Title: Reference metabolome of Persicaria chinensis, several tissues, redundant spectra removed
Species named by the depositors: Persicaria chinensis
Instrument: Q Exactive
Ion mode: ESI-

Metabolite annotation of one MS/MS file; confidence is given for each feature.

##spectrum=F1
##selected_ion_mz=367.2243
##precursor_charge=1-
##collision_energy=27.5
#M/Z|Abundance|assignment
57.0346|11|C3H5O-
58.0299|9|C2H4NO-
59.0138|2|
74.0247|2|
82.0299|2|
84.0454|7|C4H6NO-
101.0722|7|C4H9N2O-
109.0407|9|C5H5N2O-
113.0973|22|C7H13O-
121.0293|2|
123.0810|2|
125.0357|3|C5H5N2O2-
125.0723|8|C6H9N2O-
127.0515|63|C5H7N2O2-
128.0353|12|C5H6NO3-
145.0620|59|C5H9N2O3-
146.0658|2|
191.1188|4|C11H15N2O-
209.1291|2|
305.2230|2|
349.2129|10|C19H29N2O4-
367.2234|100|C19H31N2O5- (precursor)
Assignment: C19H31N2O5-; most likely C19H32N2O5 as [M-H]-. No structure assigned. Confidence 0.99.

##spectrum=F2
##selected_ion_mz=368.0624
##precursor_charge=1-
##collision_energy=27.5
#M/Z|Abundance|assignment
61.9883|100|
98.9561|3|
125.0247|6|C6H5O3-
286.0652|3|
305.0685|5|
Assignment: The ion is best explained as C15H14NO10-.

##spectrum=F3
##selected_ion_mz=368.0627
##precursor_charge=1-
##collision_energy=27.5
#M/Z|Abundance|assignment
57.0345|3|
59.0138|2|
61.9884|100|
71.0140|2|
85.0296|16|C4H5O2-
111.0090|6|C5H3O3-
125.0245|3|
129.0195|6|C5H5O4-
205.0354|4|C7H9O7-
223.0462|10|
305.0674|2|
Assignment: The ion is best explained as C15H14NO10-.

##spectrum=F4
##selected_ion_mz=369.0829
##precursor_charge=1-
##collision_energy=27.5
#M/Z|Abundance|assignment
55.0188|4|C3H3O-
57.0345|19|C3H5O-
59.0140|4|
69.9269|6|
71.0140|10|C3H3O2-
83.0141|9|C4H3O2-
84.0213|2|
85.0296|100|C4H5O2-
86.0329|2|
101.0245|7|C4H5O3-
111.0089|35|C5H3O3-
119.0504|7|C8H7O-
129.0195|34|C5H5O4-
147.0301|4|
161.0454|2|
163.0405|7|C9H7O3-
187.0252|3|
205.0356|33|C7H9O7-
223.0462|93|C7H11O8-
224.0499|4|
Assignment: C16H17O10-; most likely C16H18O10 as [M-H]-. No structure assigned. Confidence 1.00.
Ranked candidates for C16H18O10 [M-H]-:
COC(C(O)C(=O)O)C(O)C(OC(=O)C=Cc1ccc(O)cc1)C(=O)O (in silico) (9%)
COC(C(OC(=O)C=Cc1ccc(O)cc1)C(=O)O)C(O)C(O)C(=O)O (in silico) (4%)
other (87%)

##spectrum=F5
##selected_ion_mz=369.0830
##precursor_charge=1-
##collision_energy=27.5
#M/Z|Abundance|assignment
57.0345|15|C3H5O-
59.0138|15|C2H3O2-
71.0138|22|C3H3O2-
83.0140|17|C4H3O2-
85.0296|100|C4H5O2-
107.0140|9|
111.0088|9|C5H3O3-
119.0503|62|C8H7O-
123.0090|7|
125.0245|42|C6H5O3-
129.0197|17|C5H5O4-
143.0352|8|C6H7O4-
145.0296|25|C9H5O2-
163.0402|59|C9H7O3-
169.0144|48|C7H5O5-
191.0198|55|C6H7O7-
203.0348|10|C11H7O4-
223.0461|45|C7H11O8-
231.0661|9|C13H11O4-
249.0397|15|
275.0198|47|C13H7O7-
294.0381|21|C13H10O8-•
Assignment: C16H17O10-; most likely C16H18O10 as [M-H]-. No structure assigned. Confidence 0.95.

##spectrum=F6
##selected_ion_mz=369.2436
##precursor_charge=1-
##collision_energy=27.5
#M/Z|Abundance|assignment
163.1129|99|C11H15O-
164.1163|6|
172.1770|2|
179.1077|19|C11H15O2-
193.1234|20|C12H17O2-
337.2173|12|C23H29O2-
369.2437|100|C24H33O3- (precursor)
Assignment: C24H33O3-; most likely C24H34O3 as [M-H]-. No structure assigned. Class: Benzene and substituted derivatives. Confidence 0.99.

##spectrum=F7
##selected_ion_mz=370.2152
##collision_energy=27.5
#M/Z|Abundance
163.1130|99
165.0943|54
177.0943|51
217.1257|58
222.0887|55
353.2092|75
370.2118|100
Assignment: No confident match or formula.

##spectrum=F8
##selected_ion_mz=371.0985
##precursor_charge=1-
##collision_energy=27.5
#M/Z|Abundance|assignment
57.0344|5|C3H5O-
59.0138|17|C2H3O2-
71.0138|16|C3H3O2-
72.9932|7|C2HO3-
73.0294|3|C3H5O2-
75.0088|19|C2H3O3-
85.0296|27|C4H5O2-
87.0089|7|C3H3O3-
89.0244|5|C3H5O3-
95.0140|6|C5H3O2-
99.0089|12|C4H3O3-
103.0039|3|C3H3O4-
113.0247|29|C5H5O3-
117.0195|4|C4H5O4-
121.0297|100|C7H5O2-
122.0327|4|
175.0252|4|
193.0354|3|
209.0294|3|
231.0504|2|C9H11O7-
249.0615|27|C9H13O8-
371.0984|60|C16H19O10- (precursor)
Assignment: Neutral formula C16H20O10 ([M-H]-); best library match 6-(3-benzoyloxy-2-hydroxypropoxy)-3,4,5-trihydroxyoxane-2-carboxylic acid, SMILES C1(C(=O)O)OC(OCC(O)COC(=O)c2ccccc2)C(O)C(O)C1O. A positional isomer or stereoisomer could give the same spectrum.

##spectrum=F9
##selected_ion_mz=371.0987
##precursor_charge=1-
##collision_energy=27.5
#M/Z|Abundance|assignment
57.0346|2|C3H5O-
59.0139|13|C2H3O2-
68.9979|2|C3HO2-
71.0138|18|C3H3O2-
72.9930|4|C2HO3-
73.0294|2|C3H5O2-
75.0089|17|C2H3O3-
85.0296|18|C4H5O2-
87.0089|5|C3H3O3-
89.0244|4|C3H5O3-
95.0138|4|C5H3O2-
99.0087|8|C4H3O3-
113.0247|27|C5H5O3-
117.0194|4|C4H5O4-
121.0297|100|C7H5O2-
122.0329|3|
175.0253|4|C6H7O6-
189.0412|2|C7H9O6-
231.0517|7|C9H11O7-
249.0618|93|C9H13O8-
250.0644|5|
371.0987|54|C16H19O10- (precursor)
Assignment: Level 2: 6-(3-benzoyloxy-2-hydroxypropoxy)-3,4,5-trihydroxyoxane-2-carboxylic acid | C16H20O10 | [M-H]- | O=C(OCC(O)COC1OC(C(=O)O)C(O)C(O)C1O)c1ccccc1 Regioisomers cannot be ruled out by MS2.

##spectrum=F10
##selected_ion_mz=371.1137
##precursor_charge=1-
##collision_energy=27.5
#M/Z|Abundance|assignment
109.0296|65|C6H5O2-
110.0333|5|
135.0457|16|C8H7O2-
136.0168|24|C7H4O3-•
145.0303|5|C9H5O2-
151.0401|28|C8H7O3-
159.0450|14|C10H7O2-
160.0533|49|C10H8O2-•
175.0767|34|C11H11O2-
179.0353|16|C9H7O4-
239.0714|17|C15H11O3-
250.0638|7|
267.0664|100|C16H11O4-
268.0699|7|
282.0900|73|C17H14O4-•
283.0929|7|
297.1136|66|C18H17O4-
298.1162|7|
312.1011|14|C18H16O5-•
327.1243|79|C19H19O5-
328.1288|11|
371.1122|6|C20H19O7- (precursor)
Assignment: C20H19O7-; most likely C20H20O7 as [M-H]-. No structure assigned. Confidence 1.00.
Ranked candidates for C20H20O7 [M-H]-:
COc1cc(C2OC(=O)C3C(c4ccc(O)c(OC)c4)OCC23)ccc1O (43%)
COc1cc(C2OC(c3ccc(O)c(OC)c3)C3C(=O)OCC23)ccc1O (8%)
COc1cc(C=C2C(=O)OC(c3ccc(O)c(OC)c3)C2CO)ccc1O (3%)
other (46%)

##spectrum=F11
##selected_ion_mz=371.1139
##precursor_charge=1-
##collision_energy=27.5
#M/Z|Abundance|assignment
69.0165|11|
109.0297|71|C6H5O2-
121.0297|8|C7H5O2-
136.0168|27|C7H4O3-•
151.0403|30|C8H7O3-
159.0455|13|C10H7O2-
160.0532|49|C10H8O2-•
165.0925|11|C10H13O2-
175.0766|34|C11H11O2-
209.0821|34|C11H13O4-
233.0815|8|C13H13O4-
239.0722|19|C15H11O3-
250.0634|7|
267.0665|100|C16H11O4-
268.0706|9|
282.0901|74|C17H14O4-•
283.0935|7|
297.1135|75|C18H17O4-
312.1007|12|C18H16O5-•
327.1241|88|C19H19O5-
328.1275|9|
371.1128|10|C20H19O7- (precursor)
Assignment: C20H19O7-; most likely C20H20O7 as [M-H]-. No structure assigned. Confidence 0.99.
Ranked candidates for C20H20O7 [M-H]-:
COc1cc(C2OC(=O)C3C(c4ccc(O)c(OC)c4)OCC23)ccc1O (43%)
COc1cc(C2OC(c3ccc(O)c(OC)c3)C3C(=O)OCC23)ccc1O (8%)
COc1cc(C=C2C(=O)OC(c3ccc(O)c(OC)c3)C2CO)ccc1O (3%)
other (46%)

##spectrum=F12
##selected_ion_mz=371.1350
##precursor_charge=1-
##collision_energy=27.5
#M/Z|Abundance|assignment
55.0187|3|C3H3O-
58.0059|5|
59.0138|100|C2H3O2-
68.9511|10|
68.9553|4|
71.0139|62|C3H3O2-
72.9930|6|C2HO3-
83.0136|3|C4H3O2-
85.0296|31|C4H5O2-
87.0088|4|C3H3O3-
89.0246|71|C3H5O3-
95.0141|4|C5H3O2-
101.0245|41|C4H5O3-
113.0246|21|C5H5O3-
119.0351|32|C4H7O4-
121.0297|5|
143.0351|4|
163.0038|4|
179.0562|6|
191.0197|4|
209.0300|18|
371.1349|97|C17H23O9- (precursor)
Assignment: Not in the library, but it fragments like Glucopyranoside, 2-phenylethyl 2-O-beta-D-xylopyranosyl- (OCC1OC(OCCc2ccccc2)C(OC2OCC(O)C(O)C2O)C(O)C1O) offset by -44.0262 = -C2H4O. So [M-H]- of C17H24O9. The formula is firmer than the structure.

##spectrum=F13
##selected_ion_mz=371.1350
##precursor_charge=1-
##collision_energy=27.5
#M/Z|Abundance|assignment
59.0138|2|
71.0138|10|C3H3O2-
73.0296|3|
85.0296|6|C4H5O2-
99.0454|7|C5H7O2-
101.0245|6|C4H5O3-
113.0247|5|C5H5O3-
137.0609|6|C8H9O2-
150.0691|3|
161.0458|8|C6H9O5-
164.0844|100|C10H12O2-•
165.0880|8|
179.0715|5|C10H11O3-
209.0287|2|
371.1342|4|C17H23O9- (precursor)
Assignment: C17H23O9-; most likely C17H24O9 as [M-H]-. No structure assigned. Confidence 0.98.

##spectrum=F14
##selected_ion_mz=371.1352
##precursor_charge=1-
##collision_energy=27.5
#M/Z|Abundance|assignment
81.0345|8|C5H5O-
83.0139|4|C4H3O2-
95.0503|14|C6H7O-
97.0296|7|C5H5O2-
101.0612|3|
123.0454|4|C7H7O2-
123.0818|5|C8H11O-
125.0247|21|C6H5O3-
125.0608|10|C7H9O2-
137.0247|5|C7H5O3-
165.0924|12|C10H13O2-
167.0353|15|C8H7O4-
179.1077|10|C11H15O2-
207.1031|4|
209.0819|27|C11H13O4-
210.0851|3|
221.0820|8|C12H13O4-
223.0981|3|
251.0927|100|C13H15O5-
252.0956|6|
281.1035|25|C14H17O6-
371.1359|10|C17H23O9- (precursor)
Assignment: C17H23O9-; most likely C17H24O9 as [M-H]-. No structure assigned. Confidence 1.00.

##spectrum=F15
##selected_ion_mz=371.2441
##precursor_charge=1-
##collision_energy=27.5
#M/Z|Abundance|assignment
57.0343|1|C3H5O-
59.0136|1|C2H3O2-
73.0293|1|C3H5O2-
85.0296|1|C4H5O2-
97.0663|2|C6H9O-
123.0815|1|C8H11O-
125.0974|1|C8H13O-
137.0972|1|C9H13O-
139.1129|3|C9H15O-
155.1073|1|C9H15O2-
185.1186|16|C10H17O3-
186.1216|1|
209.0600|1|
213.1135|1|C11H17O4-
214.1209|2|
215.1280|2|
237.2231|1|C16H29O-
243.1610|4|C13H23O4-
267.0664|1|
327.1249|1|
341.2332|6|C19H33O5-
371.2440|100|C20H35O6- (precursor)
Assignment: Ion formula C20H35O6-; adduct and structure open. Confidence 0.99.

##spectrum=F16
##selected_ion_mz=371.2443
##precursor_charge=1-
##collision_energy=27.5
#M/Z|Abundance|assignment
57.0344|1|C3H5O-
59.0138|1|C2H3O2-
73.0293|2|C3H5O2-
87.0452|1|C4H7O2-
97.0661|1|C6H9O-
123.0818|1|C8H11O-
125.0975|3|C8H13O-
137.0972|1|C9H13O-
139.1130|1|C9H15O-
141.1287|1|C9H17O-
153.0922|1|C9H13O2-
155.1081|1|C9H15O2-
171.1028|11|C9H15O3-
185.1185|2|C10H17O3-
209.0609|2|
215.1284|1|C11H19O4-
228.1369|1|
341.2334|7|C19H33O5-
342.2364|1|
353.2335|2|C20H33O5-
369.2290|1|
371.2440|100|C20H35O6- (precursor)
Assignment: C20H35O6-; most likely C20H36O6 as [M-H]-. No structure assigned. Confidence 0.99.

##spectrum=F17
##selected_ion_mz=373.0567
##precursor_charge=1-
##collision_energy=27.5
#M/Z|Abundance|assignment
59.0139|8|C2H3O2-
71.0138|14|C3H3O2-
73.0295|4|C3H5O2-
85.0296|6|C4H5O2-
101.0247|10|C4H5O3-
124.0166|5|
151.0039|7|
152.0116|6|
164.0115|4|
243.0302|4|C13H7O5-
257.0453|5|C14H9O5-
269.0456|10|C15H9O5-
271.0250|29|
285.0409|38|C15H9O6-
286.0471|6|
297.0415|7|C16H9O6-
299.0199|13|
313.0342|7|
314.0435|98|C16H10O7-•
315.0459|10|
329.0667|100|C17H13O7-
330.0702|10|
Assignment: Ion formula C18H13O9-; adduct and structure open. Confidence 1.00.

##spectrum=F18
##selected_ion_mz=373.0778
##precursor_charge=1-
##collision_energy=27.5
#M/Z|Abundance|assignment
55.0188|2|
57.0345|13|C3H5O-
59.0139|8|C2H3O2-
71.0138|3|
83.0139|2|
84.0217|3|
85.0296|100|C4H5O2-
86.0330|3|
121.0296|10|C7H5O2-
129.0196|5|C5H5O4-
147.0302|13|C5H7O5-
181.0507|3|
191.0199|34|C6H7O7-
209.0301|6|C6H9O8-
Assignment: C15H17O11-; most likely C15H18O11 as [M-H]-. No structure assigned. Class: Organooxygen compounds. Confidence 1.00.

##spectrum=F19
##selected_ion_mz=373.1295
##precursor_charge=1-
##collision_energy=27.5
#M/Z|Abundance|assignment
59.0139|5|C2H3O2-
109.0296|18|C6H5O2-
121.0296|15|C7H5O2-
136.0530|4|
146.0377|10|C9H6O2-•
147.0455|48|C9H7O2-
148.0536|9|
150.0324|9|
159.0455|18|C10H7O2-
160.0533|16|C10H8O2-•
161.0611|14|C10H9O2-
163.0407|5|C9H7O3-
175.0768|16|C11H11O2-
177.0562|6|C10H9O3-
268.0738|11|C16H12O4-•
269.0830|5|C16H13O4-
283.0984|18|C17H15O4-
284.1053|26|C17H16O4-•
299.1289|12|C18H19O4-
329.1396|100|C19H21O5-
330.1431|14|
373.1296|15|C20H21O7- (precursor)
Assignment: C20H21O7-; most likely C20H22O7 as [M-H]-. No structure assigned. Confidence 0.99.
Ranked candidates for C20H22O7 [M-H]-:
lariciresinoic acid, COc1cc(CC2COC(c3ccc(O)c(OC)c3)C2C(=O)O)ccc1O (14%)
isohydroxymatairesinol, COc1cc(CC2C(=O)OC(c3ccc(O)c(OC)c3)C2CO)ccc1O (5%)
other (81%)

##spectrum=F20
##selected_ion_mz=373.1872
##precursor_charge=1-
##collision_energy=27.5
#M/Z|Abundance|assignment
57.0344|3|C3H5O-
58.0059|3|
59.0139|92|C2H3O2-
61.9883|2|
70.0500|5|
71.0139|56|C3H3O2-
72.9929|6|C2HO3-
73.0294|5|C3H5O2-
83.0139|4|C4H3O2-
85.0296|15|C4H5O2-
89.0246|56|C3H5O3-
95.0138|4|C5H3O2-
101.0245|35|C4H5O3-
113.0246|23|C5H5O3-
119.0352|27|C4H7O4-
143.0350|3|C6H7O4-
179.0563|5|
193.1236|19|C12H17O2-
195.1391|3|
211.0396|4|
211.1340|7|C12H19O3-
373.1870|100|C18H29O8- (precursor)
Assignment: [M-H]-, C18H30O8, OC1C(CO)OC(OC2CCC(CC(=O)O)C2CC=CCC)C(O)C1O, 2-[2-[(Z)-pent-2-enyl]-3-[3,4,5-trihydroxy-6-(hydroxymethyl)oxan-2-yl]oxycyclopentyl]acetic acid [level 2] A positional isomer or stereoisomer could give the same spectrum.

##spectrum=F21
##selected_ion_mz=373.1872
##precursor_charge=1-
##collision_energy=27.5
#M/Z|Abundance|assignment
59.0138|100|C2H3O2-
71.0138|4|C3H3O2-
89.0244|5|C3H5O3-
119.0353|3|
209.0814|3|
211.0876|2|
Assignment: C18H29O8-; most likely C18H30O8 as [M-H]-. No structure assigned. Confidence 0.94.

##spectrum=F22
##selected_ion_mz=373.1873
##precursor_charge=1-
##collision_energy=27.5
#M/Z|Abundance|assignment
57.0344|3|
59.0138|100|C2H3O2-
68.9887|10|
71.0139|35|C3H3O2-
73.0295|13|C3H5O2-
83.0139|5|C4H3O2-
85.0296|15|C4H5O2-
86.0008|2|
87.0087|3|
89.0245|18|C3H5O3-
99.0088|3|
101.0246|26|C4H5O3-
113.0247|14|C5H5O3-
119.0350|8|C4H7O4-
125.0244|3|
161.0457|6|
209.0824|5|
210.0852|3|
211.0871|3|
314.0428|3|
329.0662|3|
373.1869|57|C18H29O8- (precursor)
Assignment: C18H30O8, [M-H]-: 2-[2-[(Z)-pent-2-enyl]-3-[3,4,5-trihydroxy-6-(hydroxymethyl)oxan-2-yl]oxycyclopentyl]acetic acid or an isomer (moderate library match). CCC=CCC1C(CC(=O)O)CCC1OC1OC(CO)C(O)C(O)C1O

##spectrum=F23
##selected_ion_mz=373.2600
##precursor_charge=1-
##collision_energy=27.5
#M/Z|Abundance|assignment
52.9323|1|
57.0345|3|C3H5O-
59.0137|2|C2H3O2-
71.0138|1|C3H3O2-
73.0295|1|C3H5O2-
83.0506|1|C5H7O-
93.0709|2|C7H9-
110.1286|1|
123.0815|1|C8H11O-
183.1392|7|C11H19O2-
185.1184|14|C10H17O3-
199.1337|2|C11H19O3-
201.1489|1|
225.1495|5|C13H21O3-
244.9940|1|
285.2086|4|
313.2377|2|
325.2381|3|C19H33O4-
343.2489|5|C19H35O5-
344.2500|1|
355.2498|1|C20H35O5-
373.2598|100|C20H37O6- (precursor)
Assignment: Ion formula C20H37O6-; adduct and structure open. Confidence 0.99.

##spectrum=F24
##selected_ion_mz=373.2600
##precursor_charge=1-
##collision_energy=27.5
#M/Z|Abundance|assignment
59.0138|100|C2H3O2-
69.8976|5|
97.0658|4|C6H9O-
111.0819|2|
123.0816|12|C8H11O-
141.1286|5|C9H17O-
152.0844|2|
171.1391|4|
277.2174|13|C18H29O2-
295.2278|9|C18H31O3-
373.2598|73|C20H37O6- (precursor)
Assignment: C20H37O6-; most likely C20H38O6 as [M-H]-. No structure assigned. Confidence 0.84.

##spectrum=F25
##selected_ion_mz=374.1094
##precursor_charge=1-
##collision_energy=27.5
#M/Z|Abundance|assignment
59.0139|21|C2H3O2-
71.0139|12|C3H3O2-
85.0293|15|C4H5O2-
88.9884|8|C2HO4-
110.0021|9|
125.0245|31|C6H5O3-
128.9681|14|
137.9966|10|
151.0044|12|
153.0196|100|C7H5O4-
167.0354|17|C8H7O4-
168.0426|56|C8H8O4-•
169.0143|19|C7H5O5-
169.0504|21|C8H9O4-
200.9194|8|
217.0030|12|
331.1032|37|C14H19O9-
Assignment: Best ion formula, uncertain: C15H20NO10-. Confidence 0.51.
